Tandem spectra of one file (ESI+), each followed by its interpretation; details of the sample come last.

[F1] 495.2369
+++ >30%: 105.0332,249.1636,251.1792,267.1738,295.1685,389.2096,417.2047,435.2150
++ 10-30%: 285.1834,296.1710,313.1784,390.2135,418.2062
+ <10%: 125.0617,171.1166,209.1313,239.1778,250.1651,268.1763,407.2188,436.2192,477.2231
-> The ion is C29H35O7+. Class: Prenol lipids. Confidence 0.98. Observed at 6.8 min.
Fragment ions: 477.2231 C29H33O6+ loss of H2O | 435.2150 C27H31O5+ loss of C2H4O2 | 417.2047 C27H29O4+ loss of C2H6O3 | 407.2188 C26H31O4+ loss of C3H4O3 | 389.2096 C26H29O3+ loss of C3H6O4 | 313.1784 C20H25O3+ loss of C9H10O4 | 295.1685 C20H23O2+ | 285.1834 C19H25O2+ | 267.1738 C19H23O+ | 239.1778 C18H23+ | 209.1313 C16H17+ | 105.0332 C7H5O+

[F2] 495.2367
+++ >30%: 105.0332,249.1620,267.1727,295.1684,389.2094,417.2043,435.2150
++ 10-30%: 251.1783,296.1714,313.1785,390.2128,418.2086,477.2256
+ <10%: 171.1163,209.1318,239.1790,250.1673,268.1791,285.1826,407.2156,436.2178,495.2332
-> The ion is C29H35O7+. Class: Prenol lipids. Confidence 0.98. Observed at 6.8 min.
Fragment ions: 495.2332 C29H35O7+ (precursor) | 477.2256 C29H33O6+ loss of H2O | 435.2150 C27H31O5+ loss of C2H4O2 | 417.2043 C27H29O4+ loss of C2H6O3 | 389.2094 C26H29O3+ loss of C3H6O4 | 313.1785 C20H25O3+ loss of C9H10O4 | 295.1684 C20H23O2+ | 285.1826 C19H25O2+ | 267.1727 C19H23O+ | 251.1783 C19H23+ | 249.1620 C19H21+ | 209.1318 C16H17+ | 171.1163 C13H15+ | 105.0332 C7H5O+

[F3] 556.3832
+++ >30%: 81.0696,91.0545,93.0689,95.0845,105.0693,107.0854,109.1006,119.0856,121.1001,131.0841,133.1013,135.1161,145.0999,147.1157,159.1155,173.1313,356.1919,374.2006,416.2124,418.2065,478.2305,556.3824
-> C30H54NO8+; most likely C30H50O8 as [M+NH4]+. No structure assigned. Confidence 0.94. Observed at 6.8 min.
Fragment ions: 556.3824 C30H54NO8+ (precursor) | 173.1313 C13H17+ | 159.1155 C12H15+ | 145.0999 C11H13+ | 131.0841 C10H11+ | 109.1006 C8H13+ | 107.0854 C8H11+ | 105.0693 C8H9+ | 95.0845 C7H11+ | 93.0689 C7H9+ | 81.0696 C6H9+

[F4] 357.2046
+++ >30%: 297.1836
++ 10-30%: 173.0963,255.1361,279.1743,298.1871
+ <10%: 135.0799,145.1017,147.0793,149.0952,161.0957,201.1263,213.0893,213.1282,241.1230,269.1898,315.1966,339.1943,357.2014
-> The ion is C22H29O4+. Confidence 0.99. Observed at 7.0 min.
Fragment ions: 357.2014 C22H29O4+ (precursor) | 339.1943 C22H27O3+ loss of H2O | 297.1836 C20H25O2+ loss of C2H4O2 | 255.1361 C17H19O2+ loss of C5H10O2 | 213.0893 C14H13O2+ loss of C8H16O2 | 201.1263 C14H17O+ loss of C8H12O3 | 161.0957 C11H13O+ loss of C11H16O3 | 149.0952 C10H13O+ | 147.0793 C10H11O+ | 135.0799 C9H11O+

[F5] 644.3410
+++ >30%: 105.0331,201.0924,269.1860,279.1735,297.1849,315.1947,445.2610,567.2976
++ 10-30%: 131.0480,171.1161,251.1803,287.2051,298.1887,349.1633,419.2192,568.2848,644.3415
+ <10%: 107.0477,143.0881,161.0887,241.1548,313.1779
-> Not annotated. Observed at 7.0 min.

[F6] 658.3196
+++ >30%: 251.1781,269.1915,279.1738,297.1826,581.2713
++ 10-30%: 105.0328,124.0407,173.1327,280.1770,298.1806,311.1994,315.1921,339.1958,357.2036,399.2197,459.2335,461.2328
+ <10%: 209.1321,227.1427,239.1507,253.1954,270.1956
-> The ion is C35H48NO11+. Confidence 0.98. Observed at 7.1 min.
Fragment ions: 581.2713 C33H41O9+ loss of C2H7NO2 | 461.2328 C22H37O10+ loss of C13H11NO | 459.2335 C26H35O7+ loss of C9H13NO4 | 399.2197 C17H35O10+ | 357.2036 C22H29O4+ | 339.1958 C25H25N+• | 315.1921 C20H27O3+ | 311.1994 C21H27O2+ | 297.1826 C20H25O2+ | 251.1781 C19H23+ | 105.0328 C7H5O+

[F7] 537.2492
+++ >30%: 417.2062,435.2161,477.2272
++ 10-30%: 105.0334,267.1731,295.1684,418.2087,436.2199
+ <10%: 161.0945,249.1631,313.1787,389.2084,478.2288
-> Unknown. Observed at 7.1 min.

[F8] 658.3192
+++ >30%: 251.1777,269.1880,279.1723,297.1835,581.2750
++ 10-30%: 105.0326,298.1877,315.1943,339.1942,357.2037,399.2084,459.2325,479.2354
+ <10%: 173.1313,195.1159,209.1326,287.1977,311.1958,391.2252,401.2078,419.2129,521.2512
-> C35H48NO11+; most likely C35H44O11 as [M+NH4]+. No structure assigned. Confidence 0.96. Observed at 7.1 min.
Fragment ions: 521.2512 C31H37O7+ loss of C4H11NO4 | 459.2325 C26H35O7+ loss of C9H13NO4 | 401.2078 C27H29O3+ | 391.2252 C26H31O3+ | 357.2037 C22H29O4+ | 339.1942 C22H27O3+ | 315.1943 C20H27O3+ | 297.1835 C20H25O2+ | 287.1977 C19H27O2+ | 279.1723 C20H23O+ | 269.1880 C19H25O+ | 251.1777 C19H23+ | 195.1159 C15H15+ | 173.1313 C13H17+ | 105.0326 C7H5O+

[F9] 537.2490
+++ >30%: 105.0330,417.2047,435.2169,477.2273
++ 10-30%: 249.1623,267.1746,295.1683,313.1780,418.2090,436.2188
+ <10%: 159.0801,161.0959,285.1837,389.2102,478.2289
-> No annotation. Observed at 7.1 min.

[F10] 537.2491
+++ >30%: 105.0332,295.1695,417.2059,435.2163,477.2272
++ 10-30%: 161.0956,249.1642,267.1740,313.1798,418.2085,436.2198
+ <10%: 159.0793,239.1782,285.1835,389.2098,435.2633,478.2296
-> Unassigned. Observed at 7.1 min.

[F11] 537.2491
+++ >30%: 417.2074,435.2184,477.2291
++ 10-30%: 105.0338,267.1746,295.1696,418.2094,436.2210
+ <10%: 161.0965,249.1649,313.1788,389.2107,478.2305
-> Unassigned. Observed at 7.2 min.

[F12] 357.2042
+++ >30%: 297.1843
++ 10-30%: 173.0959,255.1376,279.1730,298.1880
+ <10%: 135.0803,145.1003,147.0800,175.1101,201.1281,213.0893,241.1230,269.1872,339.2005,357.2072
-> The ion is C22H29O4+. Confidence 0.99. Observed at 7.2 min.
Fragment ions: 357.2072 C22H29O4+ (precursor) | 297.1843 C20H25O2+ loss of C2H4O2 | 279.1730 C20H23O+ loss of C2H6O3 | 269.1872 C19H25O+ loss of C3H4O3 | 213.0893 C14H13O2+ loss of C8H16O2 | 175.1101 C12H15O+ loss of C10H14O3 | 147.0800 C10H11O+ | 145.1003 C11H13+ | 135.0803 C9H11O+

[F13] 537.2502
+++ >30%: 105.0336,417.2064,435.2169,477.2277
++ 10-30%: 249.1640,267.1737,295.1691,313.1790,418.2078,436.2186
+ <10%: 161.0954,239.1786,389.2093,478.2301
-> Unknown. Observed at 7.2 min.

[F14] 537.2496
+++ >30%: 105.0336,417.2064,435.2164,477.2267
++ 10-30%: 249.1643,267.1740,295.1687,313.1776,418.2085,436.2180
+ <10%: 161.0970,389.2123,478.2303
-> No confident match or formula. Observed at 7.3 min.

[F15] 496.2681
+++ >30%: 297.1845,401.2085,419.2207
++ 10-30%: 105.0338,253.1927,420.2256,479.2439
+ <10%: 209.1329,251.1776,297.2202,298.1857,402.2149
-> C29H38NO6+; most likely C29H34O6 as [M+NH4]+. No structure assigned. Confidence 0.95. Observed at 7.3 min.
Fragment ions: 419.2207 C27H31O4+ loss of C2H7NO2 | 401.2085 C27H29O3+ loss of C2H9NO3 | 297.2202 C21H29O+ loss of C8H9NO5 | 253.1927 C19H25+ | 251.1776 C19H23+

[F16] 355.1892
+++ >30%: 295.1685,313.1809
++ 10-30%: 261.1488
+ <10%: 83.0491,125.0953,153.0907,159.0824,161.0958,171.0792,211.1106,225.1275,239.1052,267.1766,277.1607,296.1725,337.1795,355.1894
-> The ion is C22H27O4+. This ion alone may not settle the call. Confidence 0.98. Observed at 7.4 min.
Fragment ions: 355.1894 C22H27O4+ (precursor) | 295.1685 C20H23O2+ loss of C2H4O2 | 239.1052 C16H15O2+ loss of C6H12O2 | 211.1106 C15H15O+ loss of C7H12O3 | 171.0792 C12H11O+ loss of C10H16O3 | 161.0958 C11H13O+ loss of C11H14O3 | 153.0907 C9H13O2+ | 125.0953 C8H13O+ | 83.0491 C5H7O+

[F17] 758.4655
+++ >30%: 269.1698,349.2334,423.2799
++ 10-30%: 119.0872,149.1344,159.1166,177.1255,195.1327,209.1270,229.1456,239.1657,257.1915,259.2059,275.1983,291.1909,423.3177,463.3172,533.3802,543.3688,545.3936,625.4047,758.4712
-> Unassigned. Observed at 7.5 min.

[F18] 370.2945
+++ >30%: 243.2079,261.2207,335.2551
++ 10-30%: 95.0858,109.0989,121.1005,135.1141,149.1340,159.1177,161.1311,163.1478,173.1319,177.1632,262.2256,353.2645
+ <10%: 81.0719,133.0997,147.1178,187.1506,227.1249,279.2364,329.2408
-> The ion is C21H40NO4+. Confidence 1.00. Observed at 7.6 min.
Fragment ions: 353.2645 C21H37O4+ loss of NH3 | 335.2551 C21H35O3+ loss of H2O + NH3 | 261.2207 C18H29O+ loss of C3H11NO3 | 243.2079 C18H27+ loss of C3H13NO4 | 227.1249 C12H19O4+ loss of C9H21N | 177.1632 C13H21+ loss of C8H19NO4 | 173.1319 C13H17+ loss of C8H23NO4 | 163.1478 C12H19+ | 95.0858 C7H11+

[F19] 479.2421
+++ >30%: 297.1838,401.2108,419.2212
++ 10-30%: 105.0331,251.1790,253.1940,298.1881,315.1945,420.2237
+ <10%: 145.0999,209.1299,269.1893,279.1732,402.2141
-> The ion is C29H35O6+. Confidence 0.99. Observed at 7.7 min.
Fragment ions: 315.1945 C20H27O3+ loss of C9H8O3 | 297.1838 C20H25O2+ loss of C9H10O4 | 279.1732 C20H23O+ | 269.1893 C19H25O+ | 253.1940 C19H25+ | 209.1299 C16H17+ | 145.0999 C11H13+ | 105.0331 C7H5O+

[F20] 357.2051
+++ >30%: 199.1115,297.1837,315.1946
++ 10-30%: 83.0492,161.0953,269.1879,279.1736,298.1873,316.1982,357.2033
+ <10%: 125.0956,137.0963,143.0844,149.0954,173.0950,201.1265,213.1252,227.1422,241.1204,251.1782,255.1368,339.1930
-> The ion is C22H29O4+. Confidence 0.99. Observed at 7.7 min.
Fragment ions: 357.2033 C22H29O4+ (precursor) | 339.1930 C22H27O3+ loss of H2O | 315.1946 C20H27O3+ loss of C2H2O | 297.1837 C20H25O2+ loss of C2H4O2 | 279.1736 C20H23O+ loss of C2H6O3 | 269.1879 C19H25O+ loss of C3H4O3 | 255.1368 C17H19O2+ loss of C5H10O2 | 251.1782 C19H23+ loss of C3H6O4 | 241.1204 C16H17O2+ loss of C6H12O2 | 227.1422 C16H19O+ loss of C6H10O3 | 213.1252 C15H17O+ loss of C7H12O3 | 201.1265 C14H17O+ loss of C8H12O3 | 173.0950 C12H13O+ loss of C10H16O3 | 161.0953 C11H13O+ loss of C11H16O3 | 149.0954 C10H13O+ | 143.0844 C11H11+ | 125.0956 C8H13O+ | 83.0492 C5H7O+

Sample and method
Sample origin: Euphorbia lagascae
Acquired on: maXis
This injection: method: LC-MS/MS reverse phase C18, ESI positive, qTOF maXis II; material: whole plant, pooled specimens; setting: botanical garden greenhouse; extract: ethyl acetate then acetonitrile
Study: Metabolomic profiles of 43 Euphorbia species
